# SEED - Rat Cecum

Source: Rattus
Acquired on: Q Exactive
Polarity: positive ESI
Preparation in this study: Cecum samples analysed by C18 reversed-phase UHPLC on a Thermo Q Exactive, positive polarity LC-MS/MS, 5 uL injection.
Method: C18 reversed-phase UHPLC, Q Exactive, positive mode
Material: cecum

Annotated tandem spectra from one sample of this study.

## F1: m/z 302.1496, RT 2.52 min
strong (>30%): 159.092 [C10H11N2+] 285.122 [C16H17N2O3+ loss of NH3]
medium (5-30%): 70.065 [C4H8N+] 170.060 [C11H8NO+] 132.080 [C9H10N+] 114.055 [C5H8NO2+] 116.071 [C5H10NO2+] 144.081 [C10H10N+] 130.065 [C9H8N+] 86.097 [C5H12N+] 172.075 [C11H10NO+]
weak (<5%): 171.075 [C7H11N2O3+] 110.071 [C5H8N3+] 125.071 76.000 54.925 261.850 84.081
Result: trp-pro, NC(Cc1c[nH]c2ccccc12)C(=O)N1CCCC1C(=O)O or a close isomer (C16H19N3O3, [M+H]+).
Possible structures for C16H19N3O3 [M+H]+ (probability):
  0.93 trp-pro, NC(Cc1c[nH]c2ccccc12)C(=O)N1CCCC1C(=O)O
  0.07 other

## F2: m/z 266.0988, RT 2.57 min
strong (>30%): 147.058 [C5H11N2OS+] 118.032 [C4H8NOS+] 266.099 [C9H20N3O2S2+ (precursor)]
medium (5-30%): 204.138 195.062 [C6H15N2OS2+ loss of C3H5NO] 201.962 146.901 150.004 [C4H8NOS2+] 85.079 80.107
Result: C9H20N3O2S2+; most likely C9H19N3O2S2 as [M+H]+. No structure assigned.
Possible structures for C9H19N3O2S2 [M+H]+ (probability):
  0.21 CC(=O)NCCSSCCNC(=O)CCN (in silico)
  0.79 other

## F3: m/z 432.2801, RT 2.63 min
strong (>30%): 89.060 [C4H9O2+] 133.085 [C6H13O3+]
medium (5-30%): 86.097 72.081 177.112 [C8H17O4+] 157.868 189.038 305.761 166.081
Result: Composition C18H42NO10+; not identified further. Class: Organooxygen compounds.

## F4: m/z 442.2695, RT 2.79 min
strong (>30%): 206.117 [C12H16NO2+] 442.269 [C25H36N3O4+ (precursor)] 72.081 [C4H10N+]
medium (5-30%): 205.133 [C12H17N2O+] 107.049 [C7H7O+] 276.206 [C16H26N3O+] 220.132 [C13H18NO2+] 207.121 277.190 [C16H25N2O2+] 149.059 [C9H9O2+] 425.242 [C25H33N2O4+ loss of NH3] 294.217 [C16H28N3O2+]
weak (<5%): 112.112 223.144 86.096 100.076
Result: C25H36N3O4+; most likely C25H35N3O4 as [M+H]+. No structure assigned.
Possible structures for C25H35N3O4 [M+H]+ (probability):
  0.17 NCCCCN(CCCNC(=O)CCc1ccc(O)cc1)C(=O)CCc1ccc(O)cc1 (in silico)
  0.03 O=C(CCc1ccc(O)cc1)NCCCCNCCCNC(=O)CCc1ccc(O)cc1 (in silico)
  0.80 other

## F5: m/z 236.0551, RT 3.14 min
strong (>30%): 218.044 [C11H8NO4+ loss of H2O] 192.065 [C10H10NO3+ loss of CO2] 236.055 [C11H10NO5+ (precursor)]
medium (5-30%): 219.049
weak (<5%): 120.044 146.060 144.899 95.086 109.101 52.980
Result: C11H10NO5+; most likely C11H9NO5 as [M+H]+. No structure assigned.

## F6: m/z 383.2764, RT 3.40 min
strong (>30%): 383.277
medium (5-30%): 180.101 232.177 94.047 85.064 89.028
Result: Unassigned.

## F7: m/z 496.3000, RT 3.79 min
strong (>30%): 184.073 [C5H15NO4P+]
medium (5-30%): 104.107 [C5H14NO+] 86.096 [C5H12N+] 298.713 214.006
weak (<5%): 59.943 64.013
Result: [M+H]+ of PC 15:0, C23H46NO8P.

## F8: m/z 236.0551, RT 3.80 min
strong (>30%): 218.045 [C11H8NO4+ loss of H2O] 236.055 [C11H10NO5+ (precursor)] 192.065 [C10H10NO3+ loss of CO2]
medium (5-30%): 176.033 [C9H6NO3+ loss of C2H4O2]
weak (<5%): 148.992 52.979
Result: C11H10NO5+; most likely C11H9NO5 as [M+H]+. No structure assigned.
Possible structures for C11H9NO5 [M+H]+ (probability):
  0.24 C=C1Oc2cc(OC)cc(C(=O)O)c2NC1=O
  0.04 3-(3,5-dioxomorpholin-4-yl)benzoic acid, O=C(O)c1cccc(N2C(=O)COCC2=O)c1
  0.72 other

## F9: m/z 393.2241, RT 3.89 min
strong (>30%): 393.224 [C20H34NaO6+ (precursor)]
medium (5-30%): 375.214 [C20H32NaO5+ loss of H2O]
weak (<5%): 209.234 87.060 79.968
Result: Composition C20H34NaO6+; not identified further.
Possible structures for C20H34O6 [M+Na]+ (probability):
  0.27 Kalmanol, CC1(O)CC2(O)CC(O)C3(O)C(CC(O)C3(C)C)C(C)(O)C3CCC1C32
  0.14 grayanotoxin III, CC1(O)CC23CC(O)C4(O)C(CC(O)C4(C)C)C(C)(O)C2CCC1C3O
  0.59 other

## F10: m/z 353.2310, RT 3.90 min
strong (>30%): 111.044 [C6H7O2+] 101.060 [C5H9O2+] 129.054 [C6H9O3+] 83.049 [C5H7O+]
medium (5-30%): 71.086 [C5H11+] 93.070 [C7H9+] 55.055 [C4H7+] 147.065 [C6H11O4+] 353.227 181.085 [C10H13O3+] 189.163 [C14H21+] 119.085 [C9H11+] 173.132 [C13H17+] 317.211 [C20H29O3+ loss of 2 H2O] 121.065 [C8H9O+] 185.095 [C13H13O+] 133.101 [C10H13+] 109.101 [C8H13+]
Result: Composition C20H33O5+; not identified further.

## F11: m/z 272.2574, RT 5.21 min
strong (>30%): 254.247 [C16H32NO+ loss of H2O] 272.258 [C16H34NO2+ (precursor)]
medium (5-30%): 100.075 [C5H10NO+] 86.060 [C4H8NO+] 255.251
weak (<5%): 84.960 192.910 145.101 71.086 58.065 213.268 101.958 107.947
Result: C16H34NO2+; most likely C16H33NO2 as [M+H]+. No structure assigned.
Possible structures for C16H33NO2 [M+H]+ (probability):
  0.11 CCCCCCCCCCCCN1CCOC(O)C1 (in silico)
  0.89 other

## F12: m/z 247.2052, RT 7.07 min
strong (>30%): 229.195 [C17H25+ loss of H2O] 247.206 [C17H27O+ (precursor)]
medium (5-30%): 95.086 [C7H11+] 189.164 [C14H21+ loss of C3H6O] 133.101 [C10H13+] 135.117 [C10H15+] 121.101 [C9H13+] 159.117 [C12H15+ loss of C5H12O] 81.070 [C6H9+] 230.199 109.101 [C8H13+] 145.101 [C11H13+] 131.086 [C10H11+] 107.085 [C8H11+] 187.149 [C14H19+ loss of C3H8O] 124.087
weak (<5%): 93.070 [C7H9+] 147.117 [C11H15+]
Result: Composition C17H27O+; not identified further.

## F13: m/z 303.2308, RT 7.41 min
strong (>30%): 303.230 [C20H31O2+ (precursor)]
medium (5-30%): 105.070 [C8H9+] 161.132 [C12H17+] 81.070 [C6H9+] 95.085 [C7H11+] 91.054 [C7H7+] 147.117 [C11H15+] 291.103 121.101 [C9H13+] 145.101 [C11H13+] 58.916 65.989
Result: Composition C20H31O2+; not identified further.

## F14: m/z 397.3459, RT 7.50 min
strong (>30%): 189.163 [C14H21+] 397.345 [C28H45O+ (precursor)]
medium (5-30%): 147.116 [C11H15+] 95.085 [C7H11+] 191.179 [C14H23+] 107.085 [C8H11+] 109.101 [C8H13+] 203.180 [C15H23+] 97.065 [C6H9O+] 161.133 [C12H17+] 119.086 [C9H11+] 373.792 133.101 [C10H13+] 303.768 353.081 105.070 [C8H9+] 79.933 68.885
Result: Composition C28H45O+; not identified further.

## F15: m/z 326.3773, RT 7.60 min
strong (>30%): 326.378 [C22H48N+ (precursor)]
medium (5-30%): 186.221 [C12H28N+]
weak (<5%): 293.868 315.939 57.070 [C4H9+]
Result: Didecyl-dimethylammonium, CCCCCCCCCC[N+](C)(C)CCCCCCCCCC or a close isomer (C22H48N, [M]+).
Possible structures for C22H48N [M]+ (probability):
  0.90 Didecyl-dimethylammonium, CCCCCCCCCC[N+](C)(C)CCCCCCCCCC
  0.10 other

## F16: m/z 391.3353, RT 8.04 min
strong (>30%): 391.335 [C29H43+ (precursor)] 201.163 [C15H21+] 199.148 [C15H19+]
medium (5-30%): 95.085 [C7H11+] 145.101 [C11H13+] 177.164 [C13H21+] 173.132 [C13H17+] 121.101 [C9H13+] 81.070 [C6H9+] 157.101 [C12H13+] 109.101 [C8H13+] 135.117 [C10H15+] 213.164 [C16H21+] 163.148 [C12H19+] 159.116 [C12H15+] 191.178 [C14H23+] 119.085 [C9H11+] 227.179 [C17H23+]
Result: Composition C29H43+; not identified further. This ion alone may not settle the call.
